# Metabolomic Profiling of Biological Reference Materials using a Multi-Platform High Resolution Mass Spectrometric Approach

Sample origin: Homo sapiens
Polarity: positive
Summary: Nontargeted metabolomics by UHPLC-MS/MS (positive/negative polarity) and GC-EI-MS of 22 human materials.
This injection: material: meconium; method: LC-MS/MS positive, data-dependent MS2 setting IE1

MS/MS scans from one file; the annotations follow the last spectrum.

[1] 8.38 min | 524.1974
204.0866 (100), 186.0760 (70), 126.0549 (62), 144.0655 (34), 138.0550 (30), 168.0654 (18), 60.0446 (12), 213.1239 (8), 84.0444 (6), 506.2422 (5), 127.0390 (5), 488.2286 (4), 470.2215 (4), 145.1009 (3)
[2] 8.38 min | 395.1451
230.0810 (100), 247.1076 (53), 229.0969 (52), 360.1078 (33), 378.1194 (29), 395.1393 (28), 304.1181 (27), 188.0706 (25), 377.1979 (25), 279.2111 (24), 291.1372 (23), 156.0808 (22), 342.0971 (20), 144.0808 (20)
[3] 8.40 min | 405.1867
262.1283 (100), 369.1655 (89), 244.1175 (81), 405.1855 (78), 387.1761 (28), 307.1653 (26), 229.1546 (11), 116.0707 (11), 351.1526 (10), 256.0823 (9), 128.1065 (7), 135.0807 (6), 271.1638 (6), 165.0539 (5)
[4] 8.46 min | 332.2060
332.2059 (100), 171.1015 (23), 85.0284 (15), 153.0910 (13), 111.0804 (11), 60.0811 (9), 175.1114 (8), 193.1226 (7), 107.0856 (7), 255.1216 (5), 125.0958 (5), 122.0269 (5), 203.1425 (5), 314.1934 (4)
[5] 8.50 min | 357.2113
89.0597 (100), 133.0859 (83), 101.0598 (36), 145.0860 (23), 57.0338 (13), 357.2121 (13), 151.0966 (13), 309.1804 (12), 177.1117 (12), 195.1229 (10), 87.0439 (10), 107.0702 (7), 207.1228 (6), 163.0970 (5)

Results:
1 (524.1974): Best ion formula, uncertain: C21H34NO14+. Likely class: Organooxygen compounds.
Peaks:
- 204.0866 C8H14NO5+
- 186.0760 C8H12NO4+
- 168.0654 C8H10NO3+
- 144.0655 C6H10NO3+
- 138.0550 C7H8NO2+
- 127.0390 C6H7O3+
- 126.0549 C6H8NO2+
- 84.0444 C4H6NO+
- 60.0446 C2H6NO+
2 (395.1451): C18H23N2O8+; most likely C18H22N2O8 as [M+H]+. No structure assigned.
Peaks:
- 378.1194 C18H20NO8+ loss of NH3
- 360.1078 C18H18NO7+ loss of H2O + NH3
- 342.0971 C18H16NO6+ loss of 2 H2O + NH3
- 304.1181 C16H18NO5+ loss of C2H5NO3
- 247.1076 C13H15N2O3+
- 230.0810 C13H12NO3+
- 229.0969 C13H13N2O2+
- 188.0706 C11H10NO2+
- 156.0808 C11H10N+
- 144.0808 C10H10N+
3 (405.1867): C17H29N2O9+; most likely C17H28N2O9 as [M+H]+. No structure assigned. Likely class: Carboxylic acids and derivatives. Confidence 0.91.
Peaks:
- 405.1855 C17H29N2O9+ precursor
- 387.1761 C17H27N2O8+ loss of H2O
- 369.1655 C17H25N2O7+ loss of 2 H2O
- 307.1653 C16H23N2O4+ loss of CH6O5
- 262.1283 C11H20NO6+
- 256.0823 C11H14NO6+
- 244.1175 C11H18NO5+
- 229.1546 C11H21N2O3+
- 165.0539 C9H9O3+
- 135.0807 C9H11O+
- 128.1065 C7H14NO+
- 116.0707 C5H10NO2+
4 (332.2060): Lipid: CAR 9:1;O2 (C16H29NO6, [M+H]+).
Peaks:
- 332.2059 C16H30NO6+ precursor
- 203.1425 C14H19O+
- 175.1114 C12H15O+
- 171.1015 C9H15O3+
- 153.0910 C9H13O2+
- 125.0958 C8H13O+
- 111.0804 C7H11O+
- 107.0856 C8H11+
- 85.0284 C4H5O2+
- 60.0811 C3H10N+
5 (357.2113): C15H33O9+; most likely C15H32O9 as [M+H]+. No structure assigned. Likely class: Glycerolipids. Confidence 0.98.
Peaks:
- 357.2121 C15H33O9+ precursor
- 207.1228 C9H19O5+
- 195.1229 C8H19O5+
- 177.1117 C8H17O4+
- 163.0970 C7H15O4+
- 151.0966 C6H15O4+
- 145.0860 C7H13O3+
- 133.0859 C6H13O3+
- 107.0702 C4H11O3+
- 101.0598 C5H9O2+
- 89.0597 C4H9O2+
- 87.0439 C4H7O2+
- 57.0338 C3H5O+
Chance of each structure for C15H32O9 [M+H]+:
- 1,3-bis[2-[2-(2-hydroxyethoxy)ethoxy]ethoxy]propan-2-ol, OCCOCCOCCOCC(O)COCCOCCOCCO (0.10)
- OCCOCCOCCOCCOCC(O)COCCOCCO (in silico) (0.07)
- other (0.83)
